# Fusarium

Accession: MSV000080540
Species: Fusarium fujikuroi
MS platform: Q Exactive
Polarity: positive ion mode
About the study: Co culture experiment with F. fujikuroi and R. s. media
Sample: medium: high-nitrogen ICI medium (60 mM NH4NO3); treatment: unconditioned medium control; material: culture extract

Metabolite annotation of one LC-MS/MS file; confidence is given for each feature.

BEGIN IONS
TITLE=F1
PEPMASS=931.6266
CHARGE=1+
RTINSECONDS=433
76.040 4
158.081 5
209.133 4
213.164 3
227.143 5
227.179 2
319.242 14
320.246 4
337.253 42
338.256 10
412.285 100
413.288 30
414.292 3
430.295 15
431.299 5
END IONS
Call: The ion is C52H87N2O12+. (p = 1.00).
Chance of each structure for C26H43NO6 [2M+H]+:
- glycocholic acid, CC(CCC(=O)NCC(=O)O)C1CCC2C3C(O)CC4CC(O)CCC4(C)C3CC(O)C12C, p=0.30
- CC(CCC(=O)NCC(=O)O)C1CCC2C3(O)CCC4CC(O)CCC4(C)C3CC(O)C12C, p=0.08
- glycohyocholic acid, CC(CCC(=O)NCC(=O)O)C1CCC2C3C(O)C(O)C4CC(O)CCC4(C)C3CCC12C, p=0.05
- other, p=0.57
Peak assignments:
- 76.040 = C2H6NO2+
- 158.081 = C7H12NO3+
- 227.143 = C16H19O+
- 319.242 = C24H31+
- 337.253 = C24H33O+
- 412.285 = C26H38NO3+
- 430.295 = C26H40NO4+

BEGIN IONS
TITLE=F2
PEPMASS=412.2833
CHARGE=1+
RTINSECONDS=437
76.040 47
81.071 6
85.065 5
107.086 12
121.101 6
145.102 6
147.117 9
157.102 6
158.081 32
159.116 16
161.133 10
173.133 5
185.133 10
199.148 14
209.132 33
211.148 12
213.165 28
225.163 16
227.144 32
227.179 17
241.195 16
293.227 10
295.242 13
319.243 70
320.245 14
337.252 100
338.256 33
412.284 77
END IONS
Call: The ion is C26H38NO3+. May be an in-source fragment. (p = 0.99).
Peak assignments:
- 76.040 = C2H6NO2+
- 81.071 = C6H9+
- 85.065 = C5H9O+
- 107.086 = C8H11+
- 121.101 = C9H13+
- 145.102 = C11H13+
- 147.117 = C11H15+
- 157.102 = C12H13+
- 158.081 = C7H12NO3+
- 159.116 = C12H15+
- 161.133 = C12H17+
- 173.133 = C13H17+
- 185.133 = C14H17+
- 199.148 = C15H19+
- 209.132 = C16H17+
- 211.148 = C16H19+
- 213.165 = C16H21+
- 225.163 = C17H21+
- 227.144 = C16H19O+
- 227.179 = C17H23+
- 241.195 = C18H25+
- 293.227 = C22H29+
- 295.242 = C22H31+
- 319.243 = C24H31+
- 337.252 = C24H33O+
- 412.284 = C26H38NO3+ precursor

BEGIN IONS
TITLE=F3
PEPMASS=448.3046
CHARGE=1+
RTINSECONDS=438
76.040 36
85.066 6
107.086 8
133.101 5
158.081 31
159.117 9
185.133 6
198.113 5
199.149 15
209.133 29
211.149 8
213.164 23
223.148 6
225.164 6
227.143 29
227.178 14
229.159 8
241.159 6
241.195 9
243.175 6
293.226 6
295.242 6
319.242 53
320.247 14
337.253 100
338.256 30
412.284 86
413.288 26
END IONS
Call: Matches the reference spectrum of glycocholic acid. Formula C26H43NO6, ion [M+H-H2O]+, structure CC(CCC(=O)NCC(=O)O)C1CCC2C3C(O)CC4CC(O)CCC4(C)C3CC(O)C12C. Belongs to Lipids and lipid-like molecules > Steroids and steroid derivatives.
Peak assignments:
- 76.040 = C2H6NO2+
- 85.066 = C5H9O+
- 107.086 = C8H11+
- 133.101 = C10H13+
- 158.081 = C7H12NO3+ (*C(C)CCC(=O)NCC(=O)O)
- 159.117 = C12H15+
- 185.133 = C14H17+
- 198.113 = C10H16NO3+
- 199.149 = C15H19+
- 209.133 = C16H17+
- 211.149 = C16H19+
- 213.164 = C16H21+
- 223.148 = C17H19+
- 225.164 = C17H21+
- 227.143 = C16H19O+
- 229.159 = C16H21O+
- 241.159 = C17H21O+
- 241.195 = C18H25+
- 295.242 = C22H31+
- 319.242 = C24H31+
- 337.253 = C24H33O+
- 412.284 = C26H38NO3+

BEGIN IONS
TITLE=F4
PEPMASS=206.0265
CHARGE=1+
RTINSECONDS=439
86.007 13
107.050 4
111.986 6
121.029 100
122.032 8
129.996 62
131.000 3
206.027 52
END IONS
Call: Ion C10H8NO2S+, likely [M+H]+ of C10H7NO2S; structure open. Class: Organooxygen compounds. (p = 0.97).
Chance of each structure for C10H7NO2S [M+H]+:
- (4-hydroxyphenyl)-(1,3-thiazol-2-yl)methanone, O=C(c1ccc(O)cc1)c1nccs1, p=0.44
- (2-hydroxyphenyl)-(1,3-thiazol-2-yl)methanone, O=C(c1nccs1)c1ccccc1O, p=0.32
- other, p=0.24
Peak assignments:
- 86.007 = C3H4NS+
- 111.986 = C4H2NOS+
- 121.029 = C7H5O2+
- 129.996 = C4H4NO2S+
- 206.027 = C10H8NO2S+ precursor

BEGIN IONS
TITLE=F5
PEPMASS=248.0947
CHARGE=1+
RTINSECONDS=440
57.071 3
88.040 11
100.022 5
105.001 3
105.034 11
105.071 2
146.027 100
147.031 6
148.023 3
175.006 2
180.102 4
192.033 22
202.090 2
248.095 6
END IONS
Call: Ion C10H18NO4S+, likely [M+H]+ of C10H17NO4S; structure open. Class: Carboxylic acids and derivatives. (p = 0.99).
Peak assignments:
- 88.040 = C3H6NO2+
- 100.022 = C4H6NS+
- 105.034 = C7H5O+
- 146.027 = C5H8NO2S+
- 192.033 = C6H10NO4S+
- 248.095 = C10H18NO4S+ precursor

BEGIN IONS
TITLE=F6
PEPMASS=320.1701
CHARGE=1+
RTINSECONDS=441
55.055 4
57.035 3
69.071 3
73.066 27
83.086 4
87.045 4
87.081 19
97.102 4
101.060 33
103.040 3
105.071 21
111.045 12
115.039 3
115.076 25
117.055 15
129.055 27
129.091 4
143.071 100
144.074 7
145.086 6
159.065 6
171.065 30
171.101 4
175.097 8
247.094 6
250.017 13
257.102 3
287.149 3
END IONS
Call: Ion C14H26NO7+, likely [M+NH4]+ of C14H22O7; structure open. (p = 0.94).
Peak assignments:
- 73.066 = C4H9O+
- 83.086 = C6H11+
- 87.045 = C4H7O2+
- 87.081 = C5H11O+
- 101.060 = C5H9O2+
- 105.071 = C8H9+
- 111.045 = C6H7O2+
- 115.076 = C6H11O2+
- 117.055 = C5H9O3+
- 129.055 = C6H9O3+
- 129.091 = C7H13O2+
- 145.086 = C7H13O3+
- 159.065 = C7H11O4+
- 171.065 = C8H11O4+
- 171.101 = C9H15O3+
- 175.097 = C8H15O4+

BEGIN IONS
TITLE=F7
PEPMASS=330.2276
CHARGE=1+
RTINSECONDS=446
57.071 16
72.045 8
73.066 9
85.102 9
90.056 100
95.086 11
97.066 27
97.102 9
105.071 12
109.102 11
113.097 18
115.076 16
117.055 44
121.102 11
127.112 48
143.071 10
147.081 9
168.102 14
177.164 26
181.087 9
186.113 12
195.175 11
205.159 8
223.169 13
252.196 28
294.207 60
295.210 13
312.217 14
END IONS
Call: Ion C17H32NO5+, likely [M+H]+ of C17H31NO5; structure open. (p = 0.98).
Peak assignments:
- 57.071 = C4H9+
- 72.045 = C3H6NO+
- 73.066 = C4H9O+
- 85.102 = C6H13+
- 90.056 = C3H8NO2+
- 95.086 = C7H11+
- 97.066 = C6H9O+
- 97.102 = C7H13+
- 105.071 = C8H9+
- 109.102 = C8H13+
- 113.097 = C7H13O+
- 115.076 = C6H11O2+
- 117.055 = C5H9O3+
- 121.102 = C9H13+
- 127.112 = C8H15O+
- 147.081 = C10H11O+
- 168.102 = C9H14NO2+
- 177.164 = C13H21+
- 181.087 = C10H13O3+
- 186.113 = C9H16NO3+
- 195.175 = C13H23O+
- 205.159 = C14H21O+
- 223.169 = C14H23O2+
- 252.196 = C15H26NO2+
- 294.207 = C17H28NO3+
- 312.217 = C17H30NO4+

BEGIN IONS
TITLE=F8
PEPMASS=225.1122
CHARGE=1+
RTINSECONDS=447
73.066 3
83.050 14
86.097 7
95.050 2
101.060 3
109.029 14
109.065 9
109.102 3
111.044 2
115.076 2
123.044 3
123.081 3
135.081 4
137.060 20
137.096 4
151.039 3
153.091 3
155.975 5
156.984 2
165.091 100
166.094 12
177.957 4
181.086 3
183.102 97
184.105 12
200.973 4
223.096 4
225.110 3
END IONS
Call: Ion C12H17O4+, likely [M+H]+ of C12H16O4; structure open. (p = 0.99).
Peak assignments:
- 83.050 = C5H7O+
- 109.029 = C6H5O2+
- 109.065 = C7H9O+
- 137.060 = C8H9O2+
- 165.091 = C10H13O2+
- 183.102 = C10H15O3+
- 225.110 = C12H17O4+ precursor

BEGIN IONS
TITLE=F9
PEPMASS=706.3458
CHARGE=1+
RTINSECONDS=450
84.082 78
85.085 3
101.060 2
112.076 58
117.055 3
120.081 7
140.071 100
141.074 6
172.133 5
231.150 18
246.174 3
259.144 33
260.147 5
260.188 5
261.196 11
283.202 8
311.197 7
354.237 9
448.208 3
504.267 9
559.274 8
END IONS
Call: Level 4: C43H48FN3O3S | [M+H]+.
Peak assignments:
- 84.082 = C5H10N+
- 112.076 = C6H10NO+
- 120.081 = C8H10N+
- 140.071 = C7H10NO2+
- 172.133 = C9H18NO2+
- 231.150 = C14H19N2O+
- 259.144 = C15H19N2O2+
- 261.196 = C16H25N2O+
- 283.202 = C15H27N2O3+
- 311.197 = C17H28FN2S+
- 354.237 = C19H33FN3S+

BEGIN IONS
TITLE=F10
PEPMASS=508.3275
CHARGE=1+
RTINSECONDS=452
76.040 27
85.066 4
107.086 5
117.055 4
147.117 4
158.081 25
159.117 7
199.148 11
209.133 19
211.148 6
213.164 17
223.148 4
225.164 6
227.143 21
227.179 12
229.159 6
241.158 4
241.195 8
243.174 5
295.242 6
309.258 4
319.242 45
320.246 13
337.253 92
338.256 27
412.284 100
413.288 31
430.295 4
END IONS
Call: Ion C28H46NO7+, likely [M+H]+ of C28H45NO7; structure open. Class: Steroids and steroid derivatives. (p = 0.93).
Peak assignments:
- 76.040 = C2H6NO2+
- 85.066 = C5H9O+
- 107.086 = C8H11+
- 117.055 = C5H9O3+
- 147.117 = C11H15+
- 158.081 = C7H12NO3+
- 159.117 = C12H15+
- 199.148 = C15H19+
- 209.133 = C16H17+
- 211.148 = C16H19+
- 213.164 = C16H21+
- 223.148 = C17H19+
- 225.164 = C17H21+
- 227.143 = C16H19O+
- 229.159 = C16H21O+
- 241.158 = C17H21O+
- 241.195 = C18H25+
- 243.174 = C17H23O+
- 295.242 = C22H31+
- 309.258 = C23H33+
- 412.284 = C26H38NO3+
- 430.295 = C26H40NO4+

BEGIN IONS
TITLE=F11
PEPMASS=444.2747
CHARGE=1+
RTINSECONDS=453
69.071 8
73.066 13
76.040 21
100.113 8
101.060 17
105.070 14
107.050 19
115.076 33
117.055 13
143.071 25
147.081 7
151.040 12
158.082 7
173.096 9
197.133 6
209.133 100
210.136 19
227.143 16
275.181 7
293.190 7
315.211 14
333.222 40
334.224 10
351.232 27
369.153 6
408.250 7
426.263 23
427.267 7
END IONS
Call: Ion formula probably C26H38NO5+. Class: Steroids and steroid derivatives. (p = 0.77).
Peak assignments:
- 69.071 = C5H9+
- 73.066 = C4H9O+
- 76.040 = C2H6NO2+
- 100.113 = C6H14N+
- 101.060 = C5H9O2+
- 105.070 = C8H9+
- 107.050 = C7H7O+
- 115.076 = C6H11O2+
- 117.055 = C5H9O3+
- 147.081 = C10H11O+
- 151.040 = C8H7O3+
- 158.082 = C7H12NO3+
- 173.096 = C12H13O+
- 197.133 = C15H17+
- 209.133 = C16H17+
- 227.143 = C16H19O+
- 293.190 = C21H25O+
- 315.211 = C24H27+
- 333.222 = C24H29O+
- 351.232 = C24H31O2+

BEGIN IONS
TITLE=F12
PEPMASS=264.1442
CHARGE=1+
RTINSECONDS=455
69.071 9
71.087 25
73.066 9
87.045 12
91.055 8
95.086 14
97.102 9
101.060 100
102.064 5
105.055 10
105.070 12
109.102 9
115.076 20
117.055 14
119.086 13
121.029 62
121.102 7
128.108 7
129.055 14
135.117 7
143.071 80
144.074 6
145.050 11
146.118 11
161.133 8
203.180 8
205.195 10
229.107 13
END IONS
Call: Ion C11H22NO6+, likely [M+NH4]+ of C11H18O6; structure open. (p = 0.91).
Peak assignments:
- 69.071 = C5H9+
- 71.087 = C5H11+
- 73.066 = C4H9O+
- 87.045 = C4H7O2+
- 91.055 = C7H7+
- 95.086 = C7H11+
- 97.102 = C7H13+
- 101.060 = C5H9O2+
- 105.055 = C4H9O3+
- 105.070 = C8H9+
- 109.102 = C8H13+
- 115.076 = C6H11O2+
- 117.055 = C5H9O3+
- 119.086 = C9H11+
- 121.029 = C7H5O2+
- 121.102 = C9H13+
- 129.055 = C6H9O3+
- 135.117 = C10H15+
- 145.050 = C6H9O4+
- 229.107 = C11H17O5+

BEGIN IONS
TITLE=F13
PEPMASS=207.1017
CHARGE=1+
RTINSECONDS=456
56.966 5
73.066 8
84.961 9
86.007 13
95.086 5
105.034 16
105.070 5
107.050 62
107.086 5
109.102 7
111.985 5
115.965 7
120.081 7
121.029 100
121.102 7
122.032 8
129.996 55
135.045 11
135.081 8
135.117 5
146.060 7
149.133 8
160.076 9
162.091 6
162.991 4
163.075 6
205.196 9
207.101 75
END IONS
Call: The ion is C12H15O3+. (p = 0.92).
Peak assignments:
- 73.066 = C4H9O+
- 95.086 = C7H11+
- 105.034 = C7H5O+
- 105.070 = C8H9+
- 107.050 = C7H7O+
- 107.086 = C8H11+
- 109.102 = C8H13+
- 121.029 = C7H5O2+
- 121.102 = C9H13+
- 135.045 = C8H7O2+
- 135.081 = C9H11O+
- 135.117 = C10H15+
- 163.075 = C10H11O2+
- 207.101 = C12H15O3+ precursor

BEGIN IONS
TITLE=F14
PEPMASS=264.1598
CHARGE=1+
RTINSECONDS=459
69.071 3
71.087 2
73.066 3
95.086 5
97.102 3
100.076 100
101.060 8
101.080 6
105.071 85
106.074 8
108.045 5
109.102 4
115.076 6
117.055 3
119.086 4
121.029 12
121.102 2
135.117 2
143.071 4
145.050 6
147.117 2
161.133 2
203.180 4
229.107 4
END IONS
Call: Ion C15H22NO3+, likely [M+H]+ of C15H21NO3; structure open. (p = 0.98).
Peak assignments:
- 95.086 = C7H11+
- 100.076 = C5H10NO+
- 101.060 = C5H9O2+
- 105.071 = C8H9+
- 108.045 = C6H6NO+
- 115.076 = C6H11O2+
- 121.029 = C7H5O2+

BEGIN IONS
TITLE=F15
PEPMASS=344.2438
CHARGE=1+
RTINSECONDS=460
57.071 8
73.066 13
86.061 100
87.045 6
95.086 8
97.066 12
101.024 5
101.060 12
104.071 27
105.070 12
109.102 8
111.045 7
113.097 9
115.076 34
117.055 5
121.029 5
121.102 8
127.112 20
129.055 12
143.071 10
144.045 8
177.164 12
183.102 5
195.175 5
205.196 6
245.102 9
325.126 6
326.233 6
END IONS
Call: Ion C18H34NO5+, likely [M+H]+ of C18H33NO5; structure open. Class: Carboxylic acids and derivatives. (p = 0.97).
Chance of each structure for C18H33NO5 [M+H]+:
- O=C(O)CCCCCCCCCCCCC(=O)NCCCC(=O)O (in silico), p=0.16
- other, p=0.84
Peak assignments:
- 57.071 = C4H9+
- 73.066 = C4H9O+
- 86.061 = C4H8NO+
- 87.045 = C4H7O2+
- 95.086 = C7H11+
- 97.066 = C6H9O+
- 101.024 = C4H5O3+
- 101.060 = C5H9O2+
- 104.071 = C4H10NO2+
- 105.070 = C8H9+
- 109.102 = C8H13+
- 111.045 = C6H7O2+
- 113.097 = C7H13O+
- 115.076 = C6H11O2+
- 117.055 = C5H9O3+
- 121.029 = C7H5O2+
- 121.102 = C9H13+
- 127.112 = C8H15O+
- 129.055 = C6H9O3+
- 144.045 = C9H6NO+
- 177.164 = C13H21+
- 183.102 = C10H15O3+
- 195.175 = C13H23O+
- 205.196 = C15H25+
- 326.233 = C18H32NO4+

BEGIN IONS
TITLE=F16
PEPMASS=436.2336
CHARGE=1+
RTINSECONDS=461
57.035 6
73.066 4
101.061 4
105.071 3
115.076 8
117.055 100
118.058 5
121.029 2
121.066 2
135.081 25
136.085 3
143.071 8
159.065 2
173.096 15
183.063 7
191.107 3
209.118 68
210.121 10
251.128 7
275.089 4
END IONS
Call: Ion C23H34NO7+, likely [M+NH4]+ of C23H30O7; structure open. (p = 0.96).
Chance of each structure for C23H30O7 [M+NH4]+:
- CC(=O)OCC(O)COc1ccc(C(C)(C)c2ccc(OCC(O)CO)cc2)cc1 (in silico), p=0.20
- CC(=O)OC(CO)COc1ccc(C(C)(C)c2ccc(OCC(O)CO)cc2)cc1 (in silico), p=0.04
- other, p=0.76
Peak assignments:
- 101.061 = C5H9O2+
- 115.076 = C6H11O2+
- 117.055 = C5H9O3+
- 135.081 = C9H11O+
- 173.096 = C12H13O+
- 209.118 = C12H17O3+
- 251.128 = C14H19O4+

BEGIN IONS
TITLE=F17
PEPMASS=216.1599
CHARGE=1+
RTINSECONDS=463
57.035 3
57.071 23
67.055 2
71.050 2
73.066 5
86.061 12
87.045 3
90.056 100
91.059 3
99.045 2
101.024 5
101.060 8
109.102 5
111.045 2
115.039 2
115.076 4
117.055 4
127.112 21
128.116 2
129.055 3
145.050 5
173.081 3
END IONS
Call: Ion C11H22NO3+, likely [M+H]+ of C11H21NO3; structure open. Class: Carboxylic acids and derivatives. (p = 0.99).
Peak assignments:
- 57.071 = C4H9+
- 73.066 = C4H9O+
- 86.061 = C4H8NO+
- 90.056 = C3H8NO2+
- 101.024 = C4H5O3+
- 101.060 = C5H9O2+
- 109.102 = C8H13+
- 117.055 = C5H9O3+
- 127.112 = C8H15O+

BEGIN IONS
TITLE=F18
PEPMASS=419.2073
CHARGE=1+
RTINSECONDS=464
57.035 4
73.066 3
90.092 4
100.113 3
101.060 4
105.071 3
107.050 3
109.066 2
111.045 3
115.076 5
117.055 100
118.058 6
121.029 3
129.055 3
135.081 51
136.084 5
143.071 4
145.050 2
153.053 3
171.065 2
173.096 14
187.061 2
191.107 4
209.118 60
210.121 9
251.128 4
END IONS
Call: Ion C23H31O7+, likely [M+H]+ of C23H30O7; structure open. Class: Benzene and substituted derivatives. (p = 0.96).
Chance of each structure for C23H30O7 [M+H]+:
- CC(=O)OCC(O)COc1ccc(C(C)(C)c2ccc(OCC(O)CO)cc2)cc1 (in silico), p=0.14
- CC(=O)OC(CO)COc1ccc(C(C)(C)c2ccc(OCC(O)CO)cc2)cc1 (in silico), p=0.05
- other, p=0.81
Peak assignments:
- 115.076 = C6H11O2+
- 117.055 = C5H9O3+
- 135.081 = C9H11O+
- 173.096 = C12H13O+
- 209.118 = C12H17O3+

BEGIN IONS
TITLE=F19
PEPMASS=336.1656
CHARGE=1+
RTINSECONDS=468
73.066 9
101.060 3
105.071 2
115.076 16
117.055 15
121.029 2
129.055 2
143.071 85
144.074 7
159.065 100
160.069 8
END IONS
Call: Ion C14H26NO8+, likely [M+NH4]+ of C14H22O8; structure open. (p = 0.95).
Peak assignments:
- 73.066 = C4H9O+
- 115.076 = C6H11O2+
- 117.055 = C5H9O3+
- 159.065 = C7H11O4+

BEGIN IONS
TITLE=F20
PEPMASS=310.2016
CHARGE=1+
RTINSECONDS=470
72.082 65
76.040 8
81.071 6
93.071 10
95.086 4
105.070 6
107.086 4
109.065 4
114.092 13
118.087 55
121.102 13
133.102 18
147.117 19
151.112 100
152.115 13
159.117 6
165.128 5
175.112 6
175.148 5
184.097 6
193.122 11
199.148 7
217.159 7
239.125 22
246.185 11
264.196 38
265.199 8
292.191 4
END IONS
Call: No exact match. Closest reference: JA-L-Ile, CCC=CCC1C(=O)CCC1CC(=O)NC(C(=O)O)C(C)CC ([M+H]+ 324.2169), shifted by -14.0157 (-CH2). Formula C17H27NO4, [M+H]+. Treat the relationship as a lead only.
Peak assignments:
- 72.082 = C4H10N+
- 81.071 = C6H9+
- 93.071 = C7H9+
- 95.086 = C7H11+
- 105.070 = C8H9+
- 107.086 = C8H11+
- 109.065 = C7H9O+
- 114.092 = C6H12NO+
- 118.087 = C5H12NO2+
- 121.102 = C9H13+
- 133.102 = C10H13+
- 147.117 = C11H15+
- 151.112 = C10H15O+
- 165.128 = C11H17O+
- 175.112 = C12H15O+
- 193.122 = C12H17O2+
- 246.185 = C16H24NO+
- 264.196 = C16H26NO2+
- 292.191 = C17H26NO3+
